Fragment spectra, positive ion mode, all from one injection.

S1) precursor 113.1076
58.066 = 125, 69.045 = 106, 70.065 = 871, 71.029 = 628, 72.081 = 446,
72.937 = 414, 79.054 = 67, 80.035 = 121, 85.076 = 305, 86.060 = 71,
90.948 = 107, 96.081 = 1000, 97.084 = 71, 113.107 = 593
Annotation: Composition C6H13N2+; not identified further. Retention 3.0 min.
Assigned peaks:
- 58.066 C3H8N+ (C3H5N lost)
- 69.045 C3H5N2+ (C3H8 lost)
- 70.065 C4H8N+ (C2H5N lost)
- 72.081 C4H10N+ (C2H3N lost)
- 85.076 C4H9N2+ (C2H4 lost)
- 96.081 C6H10N+ (NH3 lost)
- 113.107 C6H13N2+ (precursor)

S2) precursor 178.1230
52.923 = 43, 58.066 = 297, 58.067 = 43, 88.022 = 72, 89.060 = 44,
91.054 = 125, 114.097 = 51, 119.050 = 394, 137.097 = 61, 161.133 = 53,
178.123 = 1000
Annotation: Composition C11H16NO+; not identified further. Retention 3.0 min.
Possible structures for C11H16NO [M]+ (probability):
- (3-formylphenyl)methyl-trimethylazanium, C[N+](C)(C)Cc1cccc(C=O)c1 (0.17)
- (2-formylphenyl)methyl-trimethylazanium, C[N+](C)(C)Cc1ccccc1C=O (0.17)
- trimethyl(phenacyl)azanium, C[N+](C)(C)CC(=O)c1ccccc1 (0.16)
- (4-formylphenyl)methyl-trimethylazanium, C[N+](C)(C)Cc1ccc(C=O)cc1 (0.04)
- something else (0.46)
Assigned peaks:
- 58.066 C3H8N+ (C8H8O lost)
- 91.054 C7H7+ (C4H9NO lost)
- 119.050 C8H7O+ (C3H9N lost)
- 137.097 C9H13O+ (C2H3N lost)
- 178.123 C11H16NO+ (precursor)

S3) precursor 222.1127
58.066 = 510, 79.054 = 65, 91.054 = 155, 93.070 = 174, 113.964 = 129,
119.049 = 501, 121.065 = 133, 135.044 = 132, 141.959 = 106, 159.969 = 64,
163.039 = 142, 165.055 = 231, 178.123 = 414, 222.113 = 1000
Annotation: Composition C12H16NO3+; not identified further. Retention 3.1 min.
Assigned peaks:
- 58.066 C3H8N+ (C9H8O3 lost)
- 79.054 C6H7+ (C6H9NO3 lost)
- 91.054 C7H7+ (C5H9NO3 lost)
- 93.070 C7H9+ (C5H7NO3 lost)
- 119.049 C8H7O+ (C4H9NO2 lost)
- 121.065 C8H9O+ (C4H7NO2 lost)
- 135.044 C8H7O2+ (C4H9NO lost)
- 163.039 C9H7O3+ (C3H9N lost)
- 165.055 C9H9O3+ (C3H7N lost)
- 178.123 C11H16NO+ (CO2 lost)
- 222.113 C12H16NO3+ (precursor)

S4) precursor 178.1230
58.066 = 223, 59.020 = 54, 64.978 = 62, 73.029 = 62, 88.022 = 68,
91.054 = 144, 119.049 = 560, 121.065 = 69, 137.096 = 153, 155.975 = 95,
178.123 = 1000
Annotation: Composition C11H16NO+; not identified further. Retention 3.2 min.
Possible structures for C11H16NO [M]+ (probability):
- trimethyl(phenacyl)azanium, C[N+](C)(C)CC(=O)c1ccccc1 (0.22)
- (2-formylphenyl)methyl-trimethylazanium, C[N+](C)(C)Cc1ccccc1C=O (0.14)
- (3-formylphenyl)methyl-trimethylazanium, C[N+](C)(C)Cc1cccc(C=O)c1 (0.10)
- (4-formylphenyl)methyl-trimethylazanium, C[N+](C)(C)Cc1ccc(C=O)cc1 (0.03)
- something else (0.51)
Assigned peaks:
- 58.066 C3H8N+ (C8H8O lost)
- 91.054 C7H7+ (C4H9NO lost)
- 119.049 C8H7O+ (C3H9N lost)
- 121.065 C8H9O+ (C3H7N lost)
- 137.096 C9H13O+ (C2H3N lost)
- 178.123 C11H16NO+ (precursor)

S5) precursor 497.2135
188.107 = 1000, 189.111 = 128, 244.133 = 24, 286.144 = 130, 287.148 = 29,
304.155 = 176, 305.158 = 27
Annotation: Composition C23H33N2O10+; not identified further. Another ion of the same compound would help confirm this. Retention 3.2 min.
Assigned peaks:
- 188.107 C12H14NO+
- 286.144 C17H20NO3+
- 304.155 C17H22NO4+ (C6H11NO6 lost)

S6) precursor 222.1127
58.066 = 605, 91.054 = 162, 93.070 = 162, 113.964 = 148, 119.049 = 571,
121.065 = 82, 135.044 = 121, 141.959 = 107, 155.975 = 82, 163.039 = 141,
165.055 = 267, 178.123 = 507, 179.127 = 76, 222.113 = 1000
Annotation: Composition C12H16NO3+; not identified further. Retention 3.3 min.
Assigned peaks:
- 58.066 C3H8N+ (C9H8O3 lost)
- 91.054 C7H7+ (C5H9NO3 lost)
- 93.070 C7H9+ (C5H7NO3 lost)
- 119.049 C8H7O+ (C4H9NO2 lost)
- 121.065 C8H9O+ (C4H7NO2 lost)
- 135.044 C8H7O2+ (C4H9NO lost)
- 163.039 C9H7O3+ (C3H9N lost)
- 165.055 C9H9O3+ (C3H7N lost)
- 178.123 C11H16NO+ (CO2 lost)
- 222.113 C12H16NO3+ (precursor)

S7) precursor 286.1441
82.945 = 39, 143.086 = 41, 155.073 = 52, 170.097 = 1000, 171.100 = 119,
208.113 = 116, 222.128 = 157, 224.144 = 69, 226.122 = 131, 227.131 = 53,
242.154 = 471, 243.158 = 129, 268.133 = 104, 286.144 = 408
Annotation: Composition C17H20NO3+; not identified further. Retention 3.4 min.
Assigned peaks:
- 143.086 C11H11+ (C6H9NO3 lost)
- 170.097 C12H12N+ (C5H8O3 lost)
- 208.113 C15H14N+ (C2H6O3 lost)
- 222.128 C16H16N+ (CH2O2 + H2O lost)
- 224.144 C16H18N+ (CH2O3 lost)
- 226.122 C15H16NO+ (C2H4O2 lost)
- 242.154 C16H20NO+ (CO2 lost)
- 268.133 C17H18NO2+ (H2O lost)
- 286.144 C17H20NO3+ (precursor)

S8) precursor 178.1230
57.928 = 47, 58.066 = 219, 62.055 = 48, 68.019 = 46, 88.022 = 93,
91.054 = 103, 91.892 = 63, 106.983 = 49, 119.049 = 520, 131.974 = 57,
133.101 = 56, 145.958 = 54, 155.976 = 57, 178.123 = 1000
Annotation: Composition C11H16NO+; not identified further. Retention 3.4 min.
Possible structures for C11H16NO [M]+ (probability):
- (2-formylphenyl)methyl-trimethylazanium, C[N+](C)(C)Cc1ccccc1C=O (0.19)
- [(E)-2-(4-hydroxyphenyl)ethenyl]-trimethylazanium, C[N+](C)(C)C=Cc1ccc(O)cc1 (0.09)
- (3-formylphenyl)methyl-trimethylazanium, C[N+](C)(C)Cc1cccc(C=O)c1 (0.05)
- trimethyl(phenacyl)azanium, C[N+](C)(C)CC(=O)c1ccccc1 (0.04)
- something else (0.63)
Assigned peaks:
- 58.066 C3H8N+ (C8H8O lost)
- 91.054 C7H7+ (C4H9NO lost)
- 119.049 C8H7O+ (C3H9N lost)
- 133.101 C10H13+ (CH3NO lost)
- 178.123 C11H16NO+ (precursor)

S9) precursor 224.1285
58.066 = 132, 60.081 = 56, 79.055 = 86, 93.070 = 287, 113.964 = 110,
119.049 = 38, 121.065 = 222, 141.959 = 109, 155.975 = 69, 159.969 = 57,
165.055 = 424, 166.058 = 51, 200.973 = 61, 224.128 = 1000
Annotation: Composition C12H18NO3+; not identified further. Retention 3.5 min.
Assigned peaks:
- 58.066 C3H8N+ (C9H10O3 lost)
- 60.081 C3H10N+ (C9H8O3 lost)
- 79.055 C6H7+ (C6H11NO3 lost)
- 93.070 C7H9+ (C5H9NO3 lost)
- 119.049 C8H7O+ (C4H11NO2 lost)
- 121.065 C8H9O+ (C4H9NO2 lost)
- 165.055 C9H9O3+ (C3H9N lost)
- 224.128 C12H18NO3+ (precursor)

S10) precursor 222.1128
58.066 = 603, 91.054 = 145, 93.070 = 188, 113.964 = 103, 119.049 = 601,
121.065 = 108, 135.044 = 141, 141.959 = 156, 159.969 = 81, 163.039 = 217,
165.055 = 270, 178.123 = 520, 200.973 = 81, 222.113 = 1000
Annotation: Composition C12H16NO3+; not identified further. Retention 3.5 min.
Assigned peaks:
- 58.066 C3H8N+ (C9H8O3 lost)
- 91.054 C7H7+ (C5H9NO3 lost)
- 93.070 C7H9+ (C5H7NO3 lost)
- 119.049 C8H7O+ (C4H9NO2 lost)
- 121.065 C8H9O+ (C4H7NO2 lost)
- 135.044 C8H7O2+ (C4H9NO lost)
- 163.039 C9H7O3+ (C3H9N lost)
- 165.055 C9H9O3+ (C3H7N lost)
- 178.123 C11H16NO+ (CO2 lost)
- 222.113 C12H16NO3+ (precursor)

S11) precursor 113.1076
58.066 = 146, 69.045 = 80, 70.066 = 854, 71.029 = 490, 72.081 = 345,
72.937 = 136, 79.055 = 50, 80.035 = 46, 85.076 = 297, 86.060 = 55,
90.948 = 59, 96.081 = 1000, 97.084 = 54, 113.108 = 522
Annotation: Composition C6H13N2+; not identified further. Retention 3.5 min.
Assigned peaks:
- 58.066 C3H8N+ (C3H5N lost)
- 69.045 C3H5N2+ (C3H8 lost)
- 70.066 C4H8N+ (C2H5N lost)
- 72.081 C4H10N+ (C2H3N lost)
- 85.076 C4H9N2+ (C2H4 lost)
- 96.081 C6H10N+ (NH3 lost)
- 113.108 C6H13N2+ (precursor)

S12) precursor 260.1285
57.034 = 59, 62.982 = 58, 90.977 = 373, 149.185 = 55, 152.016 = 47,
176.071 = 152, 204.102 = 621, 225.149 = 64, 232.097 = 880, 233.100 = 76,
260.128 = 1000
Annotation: Ion C15H18NO3+, likely [M+H]+ of C15H17NO3; structure open. Retention 3.5 min.
Assigned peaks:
- 57.034 C3H5O+
- 176.071 C10H10NO2+ (C5H8O lost)
- 204.102 C12H14NO2+ (C3H4O lost)
- 232.097 C13H14NO3+ (C2H4 lost)
- 260.128 C15H18NO3+ (precursor)

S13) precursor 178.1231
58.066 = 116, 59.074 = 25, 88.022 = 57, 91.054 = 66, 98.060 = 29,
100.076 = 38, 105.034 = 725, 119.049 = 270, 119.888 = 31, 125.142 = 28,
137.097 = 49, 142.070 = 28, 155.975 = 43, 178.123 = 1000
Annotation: Composition C11H16NO+; not identified further. Retention 3.6 min.
Possible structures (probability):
- trimethyl(phenacyl)azanium, C[N+](C)(C)CC(=O)c1ccccc1 as [M]+ (0.30)
- Rebemide, CCN(CC)C(=O)c1ccccc1 as [M+H]+ (0.12)
- something else (0.58)
Assigned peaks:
- 58.066 C3H8N+ (C8H8O lost)
- 91.054 C7H7+ (C4H9NO lost)
- 100.076 C5H10NO+ (C6H6 lost)
- 105.034 C7H5O+ (C4H11N lost)
- 119.049 C8H7O+ (C3H9N lost)
- 137.097 C9H13O+ (C2H3N lost)
- 178.123 C11H16NO+ (precursor)

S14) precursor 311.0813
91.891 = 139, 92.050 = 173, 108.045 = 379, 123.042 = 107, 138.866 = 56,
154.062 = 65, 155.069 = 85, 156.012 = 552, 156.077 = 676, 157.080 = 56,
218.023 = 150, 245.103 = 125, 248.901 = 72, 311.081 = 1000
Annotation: Level 3: C12H14N4O4S | [M+H]+ | Sulfadimethoxine or isomer | O(C)c1nc(NS(=O)(=O)c2ccc(N)cc2)cc(OC)n1 Could also be Sulfadoxine (COc1ncnc(NS(=O)(=O)c2ccc(N)cc2)c1OC). Belongs to Benzenoids > Benzene and substituted derivatives. Retention 3.6 min.
Assigned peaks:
- 92.050 C6H6N+
- 108.045 C6H6NO+
- 154.062 C6H8N3O2+ (C6H7NO2S lost)
- 155.069 C6H9N3O2+•
- 156.012 C6H6NO2S+ (C6H9N3O2 lost)
- 156.077 C6H10N3O2+ (C6H5NO2S lost)
- 218.023 C6H8N3O4S+ (C6H7N lost)
- 245.103 C12H13N4O2+ (H2O2S lost)
- 311.081 C12H15N4O4S+ (precursor)

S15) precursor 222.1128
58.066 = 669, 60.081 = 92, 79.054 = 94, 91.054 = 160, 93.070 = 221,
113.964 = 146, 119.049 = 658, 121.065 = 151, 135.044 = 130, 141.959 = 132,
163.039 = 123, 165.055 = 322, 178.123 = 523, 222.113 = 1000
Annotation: Composition C12H16NO3+; not identified further. Retention 3.7 min.
Assigned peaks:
- 58.066 C3H8N+ (C9H8O3 lost)
- 60.081 C3H10N+ (C9H6O3 lost)
- 79.054 C6H7+ (C6H9NO3 lost)
- 91.054 C7H7+ (C5H9NO3 lost)
- 93.070 C7H9+ (C5H7NO3 lost)
- 119.049 C8H7O+ (C4H9NO2 lost)
- 121.065 C8H9O+ (C4H7NO2 lost)
- 135.044 C8H7O2+ (C4H9NO lost)
- 163.039 C9H7O3+ (C3H9N lost)
- 165.055 C9H9O3+ (C3H7N lost)
- 178.123 C11H16NO+ (CO2 lost)
- 222.113 C12H16NO3+ (precursor)

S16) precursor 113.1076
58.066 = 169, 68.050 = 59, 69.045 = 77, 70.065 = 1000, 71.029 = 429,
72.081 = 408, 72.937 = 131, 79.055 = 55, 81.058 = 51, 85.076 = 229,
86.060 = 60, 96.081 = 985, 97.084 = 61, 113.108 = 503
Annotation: Composition C6H13N2+; not identified further. Retention 3.7 min.
Assigned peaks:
- 58.066 C3H8N+ (C3H5N lost)
- 68.050 C4H6N+ (C2H7N lost)
- 69.045 C3H5N2+ (C3H8 lost)
- 70.065 C4H8N+ (C2H5N lost)
- 72.081 C4H10N+ (C2H3N lost)
- 85.076 C4H9N2+ (C2H4 lost)
- 96.081 C6H10N+ (NH3 lost)
- 113.108 C6H13N2+ (precursor)

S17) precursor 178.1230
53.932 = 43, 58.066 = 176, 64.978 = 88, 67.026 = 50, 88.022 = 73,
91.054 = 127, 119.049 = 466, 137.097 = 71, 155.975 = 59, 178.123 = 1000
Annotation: Composition C11H16NO+; not identified further. Retention 3.8 min.
Possible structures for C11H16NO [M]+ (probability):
- trimethyl(phenacyl)azanium, C[N+](C)(C)CC(=O)c1ccccc1 (0.30)
- (2-formylphenyl)methyl-trimethylazanium, C[N+](C)(C)Cc1ccccc1C=O (0.23)
- (3-formylphenyl)methyl-trimethylazanium, C[N+](C)(C)Cc1cccc(C=O)c1 (0.08)
- (4-formylphenyl)methyl-trimethylazanium, C[N+](C)(C)Cc1ccc(C=O)cc1 (0.05)
- something else (0.34)
Assigned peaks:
- 58.066 C3H8N+ (C8H8O lost)
- 91.054 C7H7+ (C4H9NO lost)
- 119.049 C8H7O+ (C3H9N lost)
- 137.097 C9H13O+ (C2H3N lost)
- 178.123 C11H16NO+ (precursor)

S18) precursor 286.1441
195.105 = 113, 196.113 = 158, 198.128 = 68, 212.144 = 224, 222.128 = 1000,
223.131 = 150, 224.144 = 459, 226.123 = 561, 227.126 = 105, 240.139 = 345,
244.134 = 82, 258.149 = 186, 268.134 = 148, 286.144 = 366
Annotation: Ion C17H20NO3+, likely [M+H]+ of C17H19NO3; structure open. Class: Indoles and derivatives. Retention 3.8 min.
Assigned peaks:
- 195.105 C14H13N+•
- 196.113 C14H14N+ (C3H6O3 lost)
- 198.128 C14H16N+ (C3H4O3 lost)
- 212.144 C15H18N+ (C2H2O3 lost)
- 222.128 C16H16N+ (CH2O2 + H2O lost)
- 224.144 C16H18N+ (CH2O3 lost)
- 226.123 C15H16NO+ (C2H4O2 lost)
- 240.139 C16H18NO+ (CH2O2 lost)
- 244.134 C15H18NO2+ (C2H2O lost)
- 258.149 C16H20NO2+ (CO lost)
- 268.134 C17H18NO2+ (H2O lost)
- 286.144 C17H20NO3+ (precursor)

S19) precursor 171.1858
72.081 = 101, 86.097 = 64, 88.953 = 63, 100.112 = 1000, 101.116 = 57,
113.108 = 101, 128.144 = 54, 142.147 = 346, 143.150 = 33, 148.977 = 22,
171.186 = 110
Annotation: Ion C10H23N2+, likely [M+H]+ of C10H22N2; structure open. Retention 3.8 min.
Possible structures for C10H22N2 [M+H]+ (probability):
- N,N,N',N'-tetraethylethene-1,2-diamine, CCN(C=CN(CC)CC)CC (0.17)
- something else (0.83)
Assigned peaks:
- 72.081 C4H10N+ (C6H13N lost)
- 86.097 C5H12N+ (C5H11N lost)
- 100.112 C6H14N+ (C4H9N lost)
- 113.108 C6H13N2+ (C4H10 lost)
- 128.144 C8H18N+ (C2H5N lost)
- 171.186 C10H23N2+ (precursor)

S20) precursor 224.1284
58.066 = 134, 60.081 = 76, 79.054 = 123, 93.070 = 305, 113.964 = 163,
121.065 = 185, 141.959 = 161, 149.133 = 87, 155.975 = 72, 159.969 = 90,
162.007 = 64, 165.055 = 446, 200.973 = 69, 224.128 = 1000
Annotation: Composition C12H18NO3+; not identified further. Retention 3.8 min.
Assigned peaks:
- 58.066 C3H8N+ (C9H10O3 lost)
- 60.081 C3H10N+ (C9H8O3 lost)
- 79.054 C6H7+ (C6H11NO3 lost)
- 93.070 C7H9+ (C5H9NO3 lost)
- 121.065 C8H9O+ (C4H9NO2 lost)
- 149.133 C11H17+ (CHNO3 lost)
- 165.055 C9H9O3+ (C3H9N lost)
- 224.128 C12H18NO3+ (precursor)

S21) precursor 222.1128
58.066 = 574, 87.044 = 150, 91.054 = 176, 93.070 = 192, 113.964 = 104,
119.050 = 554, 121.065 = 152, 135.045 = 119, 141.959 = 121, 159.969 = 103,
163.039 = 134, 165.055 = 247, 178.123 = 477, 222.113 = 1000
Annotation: Composition C12H16NO3+; not identified further. Retention 3.9 min.
Assigned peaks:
- 58.066 C3H8N+ (C9H8O3 lost)
- 87.044 C4H7O2+ (C8H9NO lost)
- 91.054 C7H7+ (C5H9NO3 lost)
- 93.070 C7H9+ (C5H7NO3 lost)
- 119.050 C8H7O+ (C4H9NO2 lost)
- 121.065 C8H9O+ (C4H7NO2 lost)
- 135.045 C8H7O2+ (C4H9NO lost)
- 163.039 C9H7O3+ (C3H9N lost)
- 165.055 C9H9O3+ (C3H7N lost)
- 178.123 C11H16NO+ (CO2 lost)
- 222.113 C12H16NO3+ (precursor)

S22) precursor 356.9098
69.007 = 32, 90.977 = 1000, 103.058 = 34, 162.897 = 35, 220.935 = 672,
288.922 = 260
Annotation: Not annotated. Retention 3.9 min.

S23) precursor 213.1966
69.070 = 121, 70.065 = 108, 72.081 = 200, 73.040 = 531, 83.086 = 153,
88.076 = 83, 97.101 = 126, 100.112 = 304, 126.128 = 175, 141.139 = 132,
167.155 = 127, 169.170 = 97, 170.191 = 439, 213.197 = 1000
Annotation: Ion C12H25N2O+, likely [M+H]+ of C12H24N2O; structure open. Retention 4.0 min.
Possible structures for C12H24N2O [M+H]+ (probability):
- C=CCCCCCCCCCNC(N)=O (in silico) (0.07)
- 5-nonyl-4,5-dihydro-1,3-oxazol-2-amine, CCCCCCCCCC1CN=C(N)O1 (0.03)
- something else (0.90)
Assigned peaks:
- 69.070 C5H9+ (C7H16N2O lost)
- 70.065 C4H8N+ (C8H17NO lost)
- 72.081 C4H10N+ (C8H15NO lost)
- 73.040 C2H5N2O+ (C10H20 lost)
- 83.086 C6H11+ (C6H14N2O lost)
- 88.076 C4H10NO+ (C8H15N lost)
- 97.101 C7H13+ (C5H12N2O lost)
- 100.112 C6H14N+ (C6H11NO lost)
- 126.128 C8H16N+ (C4H9NO lost)
- 141.139 C8H17N2+ (C4H8O lost)
- 167.155 C10H19N2+ (C2H6O lost)
- 169.170 C10H21N2+ (C2H4O lost)
- 170.191 C11H24N+ (HNCO lost)
- 213.197 C12H25N2O+ (precursor)

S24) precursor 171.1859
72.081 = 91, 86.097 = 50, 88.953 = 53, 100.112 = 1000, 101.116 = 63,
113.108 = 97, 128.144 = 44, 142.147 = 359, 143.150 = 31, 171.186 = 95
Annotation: Ion C10H23N2+, likely [M+H]+ of C10H22N2; structure open. Retention 4.0 min.
Possible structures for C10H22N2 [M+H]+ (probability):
- N,N,N',N'-tetraethylethene-1,2-diamine, CCN(C=CN(CC)CC)CC (0.17)
- something else (0.83)
Assigned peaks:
- 72.081 C4H10N+ (C6H13N lost)
- 86.097 C5H12N+ (C5H11N lost)
- 100.112 C6H14N+ (C4H9N lost)
- 113.108 C6H13N2+ (C4H10 lost)
- 128.144 C8H18N+ (C2H5N lost)
- 171.186 C10H23N2+ (precursor)

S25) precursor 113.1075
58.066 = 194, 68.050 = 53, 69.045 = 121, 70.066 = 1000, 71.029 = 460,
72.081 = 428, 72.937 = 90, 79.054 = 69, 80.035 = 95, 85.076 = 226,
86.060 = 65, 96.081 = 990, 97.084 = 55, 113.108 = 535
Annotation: Composition C6H13N2+; not identified further. Retention 4.0 min.
Assigned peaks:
- 58.066 C3H8N+ (C3H5N lost)
- 68.050 C4H6N+ (C2H7N lost)
- 69.045 C3H5N2+ (C3H8 lost)
- 70.066 C4H8N+ (C2H5N lost)
- 72.081 C4H10N+ (C2H3N lost)
- 85.076 C4H9N2+ (C2H4 lost)
- 96.081 C6H10N+ (NH3 lost)
- 113.108 C6H13N2+ (precursor)

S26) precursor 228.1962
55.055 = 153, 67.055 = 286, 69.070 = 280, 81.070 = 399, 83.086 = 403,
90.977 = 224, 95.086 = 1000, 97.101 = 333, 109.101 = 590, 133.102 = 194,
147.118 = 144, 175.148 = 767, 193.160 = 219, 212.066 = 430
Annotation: Composition C13H26NO2+; not identified further. Class: Fatty Acyls. Retention 4.1 min.
Assigned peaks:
- 55.055 C4H7+ (C9H19NO2 lost)
- 67.055 C5H7+ (C8H19NO2 lost)
- 69.070 C5H9+ (C8H17NO2 lost)
- 81.070 C6H9+ (C7H17NO2 lost)
- 83.086 C6H11+ (C7H15NO2 lost)
- 95.086 C7H11+ (C6H15NO2 lost)
- 97.101 C7H13+ (C6H13NO2 lost)
- 109.101 C8H13+ (C5H13NO2 lost)
- 133.102 C10H13+ (C3H13NO2 lost)
- 147.118 C11H15+ (C2H11NO2 lost)
- 175.148 C13H19+ (2 H2O + NH3 lost)
- 193.160 C13H21O+ (H2O + NH3 lost)

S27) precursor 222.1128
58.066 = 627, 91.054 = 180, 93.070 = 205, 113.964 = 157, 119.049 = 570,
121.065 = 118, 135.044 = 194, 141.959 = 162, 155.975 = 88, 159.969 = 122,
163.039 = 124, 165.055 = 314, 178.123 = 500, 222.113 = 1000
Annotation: Composition C12H16NO3+; not identified further. Retention 4.1 min.
Assigned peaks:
- 58.066 C3H8N+ (C9H8O3 lost)
- 91.054 C7H7+ (C5H9NO3 lost)
- 93.070 C7H9+ (C5H7NO3 lost)
- 119.049 C8H7O+ (C4H9NO2 lost)
- 121.065 C8H9O+ (C4H7NO2 lost)
- 135.044 C8H7O2+ (C4H9NO lost)
- 163.039 C9H7O3+ (C3H9N lost)
- 165.055 C9H9O3+ (C3H7N lost)
- 178.123 C11H16NO+ (CO2 lost)
- 222.113 C12H16NO3+ (precursor)

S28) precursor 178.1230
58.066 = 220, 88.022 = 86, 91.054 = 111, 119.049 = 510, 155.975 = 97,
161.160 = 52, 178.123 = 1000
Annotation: Composition C11H16NO+; not identified further. Retention 4.1 min.
Possible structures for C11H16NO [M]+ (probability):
- (3-formylphenyl)methyl-trimethylazanium, C[N+](C)(C)Cc1cccc(C=O)c1 (0.18)
- (2-formylphenyl)methyl-trimethylazanium, C[N+](C)(C)Cc1ccccc1C=O (0.18)
- trimethyl(phenacyl)azanium, C[N+](C)(C)CC(=O)c1ccccc1 (0.16)
- (4-formylphenyl)methyl-trimethylazanium, C[N+](C)(C)Cc1ccc(C=O)cc1 (0.04)
- something else (0.44)
Assigned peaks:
- 58.066 C3H8N+ (C8H8O lost)
- 91.054 C7H7+ (C4H9NO lost)
- 119.049 C8H7O+ (C3H9N lost)
- 178.123 C11H16NO+ (precursor)

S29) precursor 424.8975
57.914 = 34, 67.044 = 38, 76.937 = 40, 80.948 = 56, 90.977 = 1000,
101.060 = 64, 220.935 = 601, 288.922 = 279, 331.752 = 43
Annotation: Not annotated. Retention 4.1 min.

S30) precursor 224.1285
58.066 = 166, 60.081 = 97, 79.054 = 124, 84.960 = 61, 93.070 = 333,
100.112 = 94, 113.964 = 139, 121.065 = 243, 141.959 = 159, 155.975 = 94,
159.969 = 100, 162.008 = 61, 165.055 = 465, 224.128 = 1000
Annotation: Composition C12H18NO3+; not identified further. Retention 4.2 min.
Assigned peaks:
- 58.066 C3H8N+ (C9H10O3 lost)
- 60.081 C3H10N+ (C9H8O3 lost)
- 79.054 C6H7+ (C6H11NO3 lost)
- 93.070 C7H9+ (C5H9NO3 lost)
- 100.112 C6H14N+ (C6H4O3 lost)
- 121.065 C8H9O+ (C4H9NO2 lost)
- 165.055 C9H9O3+ (C3H9N lost)
- 224.128 C12H18NO3+ (precursor)

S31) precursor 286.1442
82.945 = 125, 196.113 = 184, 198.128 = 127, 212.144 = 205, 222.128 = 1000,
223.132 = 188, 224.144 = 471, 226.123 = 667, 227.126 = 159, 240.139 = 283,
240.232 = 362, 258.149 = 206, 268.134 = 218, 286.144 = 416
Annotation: Ion C17H20NO3+, likely [M+H]+ of C17H19NO3; structure open. Class: Indoles and derivatives. Retention 4.2 min.
Assigned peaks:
- 196.113 C14H14N+ (C3H6O3 lost)
- 198.128 C14H16N+ (C3H4O3 lost)
- 212.144 C15H18N+ (C2H2O3 lost)
- 222.128 C16H16N+ (CH2O2 + H2O lost)
- 224.144 C16H18N+ (CH2O3 lost)
- 226.123 C15H16NO+ (C2H4O2 lost)
- 240.139 C16H18NO+ (CH2O2 lost)
- 258.149 C16H20NO2+ (CO lost)
- 268.134 C17H18NO2+ (H2O lost)
- 286.144 C17H20NO3+ (precursor)

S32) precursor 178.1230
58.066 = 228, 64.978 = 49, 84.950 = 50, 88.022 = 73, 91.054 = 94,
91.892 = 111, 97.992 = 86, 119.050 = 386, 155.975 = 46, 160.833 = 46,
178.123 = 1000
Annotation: Composition C11H16NO+; not identified further. Retention 4.3 min.
Possible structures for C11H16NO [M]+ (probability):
- trimethyl(phenacyl)azanium, C[N+](C)(C)CC(=O)c1ccccc1 (0.30)
- (2-formylphenyl)methyl-trimethylazanium, C[N+](C)(C)Cc1ccccc1C=O (0.23)
- (3-formylphenyl)methyl-trimethylazanium, C[N+](C)(C)Cc1cccc(C=O)c1 (0.08)
- (4-formylphenyl)methyl-trimethylazanium, C[N+](C)(C)Cc1ccc(C=O)cc1 (0.05)
- something else (0.34)
Assigned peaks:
- 58.066 C3H8N+ (C8H8O lost)
- 91.054 C7H7+ (C4H9NO lost)
- 119.050 C8H7O+ (C3H9N lost)
- 178.123 C11H16NO+ (precursor)

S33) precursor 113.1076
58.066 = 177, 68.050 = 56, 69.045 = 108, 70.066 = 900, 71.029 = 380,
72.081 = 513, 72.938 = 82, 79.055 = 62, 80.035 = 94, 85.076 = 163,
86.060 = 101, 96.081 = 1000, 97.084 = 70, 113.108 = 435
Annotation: Composition C6H13N2+; not identified further. Retention 4.4 min.
Assigned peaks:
- 58.066 C3H8N+ (C3H5N lost)
- 68.050 C4H6N+ (C2H7N lost)
- 69.045 C3H5N2+ (C3H8 lost)
- 70.066 C4H8N+ (C2H5N lost)
- 72.081 C4H10N+ (C2H3N lost)
- 85.076 C4H9N2+ (C2H4 lost)
- 96.081 C6H10N+ (NH3 lost)
- 113.108 C6H13N2+ (precursor)

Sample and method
Source: Homo sapiens
MS platform: Q Exactive
Material: serum
Project: U19 T1000 Serum Untargeted Metabolomics
Keywords: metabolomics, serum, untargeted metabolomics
